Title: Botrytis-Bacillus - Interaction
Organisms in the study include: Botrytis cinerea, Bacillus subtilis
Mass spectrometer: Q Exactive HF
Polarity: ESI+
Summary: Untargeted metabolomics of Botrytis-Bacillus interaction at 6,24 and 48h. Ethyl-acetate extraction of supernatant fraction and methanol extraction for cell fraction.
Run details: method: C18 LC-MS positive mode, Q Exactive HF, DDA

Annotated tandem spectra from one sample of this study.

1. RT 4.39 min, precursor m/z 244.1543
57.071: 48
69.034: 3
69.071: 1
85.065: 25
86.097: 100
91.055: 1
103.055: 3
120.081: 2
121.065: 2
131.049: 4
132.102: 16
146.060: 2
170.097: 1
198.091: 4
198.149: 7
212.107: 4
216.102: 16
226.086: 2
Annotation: Ion formula C12H22NO4+; adduct and structure open. (p = 1.00).
Fragment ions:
  57.071 = C4H9+
  85.065 = C5H9O+
  86.097 = C5H12N+
  131.049 = C9H7O+
  132.102 = C6H14NO2+
  198.149 = C11H20NO2+

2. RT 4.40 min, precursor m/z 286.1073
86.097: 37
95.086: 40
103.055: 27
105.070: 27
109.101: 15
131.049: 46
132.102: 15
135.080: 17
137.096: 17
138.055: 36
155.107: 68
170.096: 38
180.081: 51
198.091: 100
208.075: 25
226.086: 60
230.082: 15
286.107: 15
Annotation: Ion formula C16H16NO4+; adduct and structure open. (p = 0.99).
Fragment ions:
  95.086 = C7H11+
  103.055 = C8H7+
  105.070 = C8H9+
  131.049 = C9H7O+
  135.080 = C9H11O+
  138.055 = C7H8NO2+
  170.096 = C12H12N+
  180.081 = C13H10N+
  198.091 = C13H12NO+
  208.075 = C14H10NO+
  226.086 = C14H12NO2+
  230.082 = C13H12NO3+
  286.107 = C16H16NO4+ precursor

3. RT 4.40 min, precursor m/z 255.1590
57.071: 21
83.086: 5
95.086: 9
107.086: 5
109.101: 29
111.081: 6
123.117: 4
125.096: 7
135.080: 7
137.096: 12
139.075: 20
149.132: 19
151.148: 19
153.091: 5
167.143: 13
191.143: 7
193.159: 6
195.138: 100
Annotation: Ion C14H23O4+, likely [M+H]+ of C14H22O4; structure open. (p = 0.91).
Fragment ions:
  57.071 = C4H9+
  83.086 = C6H11+
  95.086 = C7H11+
  107.086 = C8H11+
  109.101 = C8H13+
  111.081 = C7H11O+
  125.096 = C8H13O+
  135.080 = C9H11O+
  137.096 = C9H13O+
  139.075 = C8H11O2+
  149.132 = C11H17+
  151.148 = C11H19+
  153.091 = C9H13O2+
  167.143 = C11H19O+
  191.143 = C13H19O+
  193.159 = C13H21O+
  195.138 = C12H19O2+

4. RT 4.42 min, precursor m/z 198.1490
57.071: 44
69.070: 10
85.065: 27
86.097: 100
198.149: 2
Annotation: Ion formula C11H20NO2+; adduct and structure open. (p = 1.00).
Fragment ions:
  57.071 = C4H9+
  69.070 = C5H9+
  85.065 = C5H9O+
  86.097 = C5H12N+
  198.149 = C11H20NO2+ precursor

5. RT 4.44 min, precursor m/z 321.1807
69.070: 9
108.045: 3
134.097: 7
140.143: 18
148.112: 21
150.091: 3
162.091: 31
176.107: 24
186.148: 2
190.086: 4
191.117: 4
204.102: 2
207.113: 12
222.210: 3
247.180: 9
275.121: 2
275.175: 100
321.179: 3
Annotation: Ion formula C17H25N2O4+; adduct and structure open. (p = 0.99).
Fragment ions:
  69.070 = C5H9+
  134.097 = C9H12N+
  140.143 = C9H18N+
  148.112 = C10H14N+
  162.091 = C10H12NO+
  176.107 = C11H14NO+
  190.086 = C11H12NO2+
  207.113 = C11H15N2O2+
  247.180 = C15H23N2O+
  275.175 = C16H23N2O2+
  321.179 = C17H25N2O4+ precursor

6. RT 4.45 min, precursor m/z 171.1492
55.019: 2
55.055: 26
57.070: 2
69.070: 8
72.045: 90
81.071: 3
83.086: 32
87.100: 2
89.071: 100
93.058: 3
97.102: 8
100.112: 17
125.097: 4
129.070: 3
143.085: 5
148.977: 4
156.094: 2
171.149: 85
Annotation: Ion C9H19N2O+, likely [M+H]+ of C9H18N2O; structure open. (p = 0.91).
Fragment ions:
  55.055 = C4H7+
  69.070 = C5H9+
  72.045 = C3H6NO+
  83.086 = C6H11+
  89.071 = C3H9N2O+
  97.102 = C7H13+
  100.112 = C6H14N+
  125.097 = C8H13O+
  171.149 = C9H19N2O+ precursor
Candidates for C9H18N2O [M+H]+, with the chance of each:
  3-Cyclohexyl-1,1-dimethylurea, CN(C)C(=O)NC1CCCCC1 49%
  none of these 51%

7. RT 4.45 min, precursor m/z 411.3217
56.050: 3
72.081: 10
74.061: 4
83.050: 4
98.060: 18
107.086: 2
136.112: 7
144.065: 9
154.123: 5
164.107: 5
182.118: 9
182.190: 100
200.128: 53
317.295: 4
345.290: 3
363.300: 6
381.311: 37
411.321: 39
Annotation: Ion formula C23H43N2O4+; adduct and structure open. (p = 0.97).
Fragment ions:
  72.081 = C4H10N+
  98.060 = C5H8NO+
  136.112 = C9H14N+
  144.065 = C6H10NO3+
  154.123 = C9H16NO+
  164.107 = C10H14NO+
  182.118 = C10H16NO2+
  182.190 = C12H24N+
  200.128 = C10H18NO3+
  411.321 = C23H43N2O4+ precursor

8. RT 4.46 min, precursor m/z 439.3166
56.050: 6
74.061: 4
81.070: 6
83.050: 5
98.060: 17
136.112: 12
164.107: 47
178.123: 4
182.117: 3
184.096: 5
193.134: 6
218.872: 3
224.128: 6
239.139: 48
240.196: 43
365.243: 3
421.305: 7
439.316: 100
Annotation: Ion formula C24H43N2O5+; adduct and structure open. (p = 0.99).
Fragment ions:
  56.050 = C3H6N+
  74.061 = C3H8NO+
  81.070 = C6H9+
  83.050 = C5H7O+
  98.060 = C5H8NO+
  136.112 = C9H14N+
  164.107 = C10H14NO+
  178.123 = C11H16NO+
  182.117 = C10H16NO2+
  184.096 = C9H14NO3+
  193.134 = C11H17N2O+
  224.128 = C12H18NO3+
  239.139 = C12H19N2O3+
  240.196 = C14H26NO2+
  439.316 = C24H43N2O5+ precursor

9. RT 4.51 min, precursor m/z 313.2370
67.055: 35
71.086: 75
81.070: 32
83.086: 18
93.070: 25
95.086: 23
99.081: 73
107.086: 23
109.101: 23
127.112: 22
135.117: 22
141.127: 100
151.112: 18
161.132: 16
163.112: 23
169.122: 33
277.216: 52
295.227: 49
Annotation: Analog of FA 18:2;O; mass difference +15.9949, +O. (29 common, 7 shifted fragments) That gives C18H32O4 ([M+H]+). Likely change: an extra oxygen (hydroxylated or oxidized form). Treat the relationship as a lead only.
Fragment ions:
  67.055 = C5H7+
  71.086 = C5H11+
  81.070 = C6H9+
  83.086 = C6H11+
  93.070 = C7H9+
  95.086 = C7H11+
  99.081 = C6H11O+
  107.086 = C8H11+
  109.101 = C8H13+
  127.112 = C8H15O+
  135.117 = C10H15+
  151.112 = C10H15O+
  161.132 = C12H17+
  163.112 = C11H15O+
  169.122 = C10H17O2+
  295.227 = C18H31O3+

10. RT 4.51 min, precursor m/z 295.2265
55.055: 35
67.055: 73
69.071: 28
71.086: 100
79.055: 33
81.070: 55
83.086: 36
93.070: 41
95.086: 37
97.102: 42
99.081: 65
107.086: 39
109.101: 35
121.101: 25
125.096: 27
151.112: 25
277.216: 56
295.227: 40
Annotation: Ion formula C18H31O3+; adduct and structure open. (p = 1.00) May be an in-source fragment of 9.
Fragment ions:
  55.055 = C4H7+
  67.055 = C5H7+
  69.071 = C5H9+
  71.086 = C5H11+
  79.055 = C6H7+
  81.070 = C6H9+
  83.086 = C6H11+
  93.070 = C7H9+
  95.086 = C7H11+
  97.102 = C7H13+
  99.081 = C6H11O+
  107.086 = C8H11+
  109.101 = C8H13+
  121.101 = C9H13+
  125.096 = C8H13O+
  151.112 = C10H15O+
  277.216 = C18H29O2+
  295.227 = C18H31O3+ precursor

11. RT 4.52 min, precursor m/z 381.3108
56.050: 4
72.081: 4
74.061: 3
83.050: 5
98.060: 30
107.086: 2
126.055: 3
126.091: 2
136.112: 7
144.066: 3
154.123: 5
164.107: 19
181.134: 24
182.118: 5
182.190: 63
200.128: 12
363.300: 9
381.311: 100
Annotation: Ion C22H41N2O3+, likely [M+H]+ of C22H40N2O3; structure open. (p = 0.87).
Fragment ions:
  56.050 = C3H6N+
  72.081 = C4H10N+
  74.061 = C3H8NO+
  83.050 = C5H7O+
  98.060 = C5H8NO+
  126.055 = C6H8NO2+
  136.112 = C9H14N+
  144.066 = C6H10NO3+
  154.123 = C9H16NO+
  164.107 = C10H14NO+
  181.134 = C10H17N2O+
  182.118 = C10H16NO2+
  182.190 = C12H24N+
  200.128 = C10H18NO3+
  381.311 = C22H41N2O3+ precursor
Candidates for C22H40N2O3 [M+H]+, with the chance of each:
  CC1(C)CC2(CC(C)(C)N1O)OC1(CCCCCCCCCCC1)NC2=O 29%
  CC1(C)CC2(CC(C)(CO)N1)OC1(CCCCCCCCCCC1)NC2=O (in silico) 4%
  none of these 67%

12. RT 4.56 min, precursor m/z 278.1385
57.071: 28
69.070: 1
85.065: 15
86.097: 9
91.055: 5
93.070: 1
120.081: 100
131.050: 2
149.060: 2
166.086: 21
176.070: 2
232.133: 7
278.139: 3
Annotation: Ion C15H20NO4+, likely [M+H]+ of C15H19NO4; structure open. (p = 0.99).
Fragment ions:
  57.071 = C4H9+
  85.065 = C5H9O+
  86.097 = C5H12N+
  91.055 = C7H7+
  120.081 = C8H10N+
  166.086 = C9H12NO2+
  232.133 = C14H18NO2+
  278.139 = C15H20NO4+ precursor
Candidates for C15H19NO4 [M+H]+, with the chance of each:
  CC(C)CC(=O)C(=O)NC(Cc1ccccc1)C(=O)O (in silico) 15%
  CCC(C)C(=O)C(=O)NC(Cc1ccccc1)C(=O)O (in silico) 3%
  none of these 82%
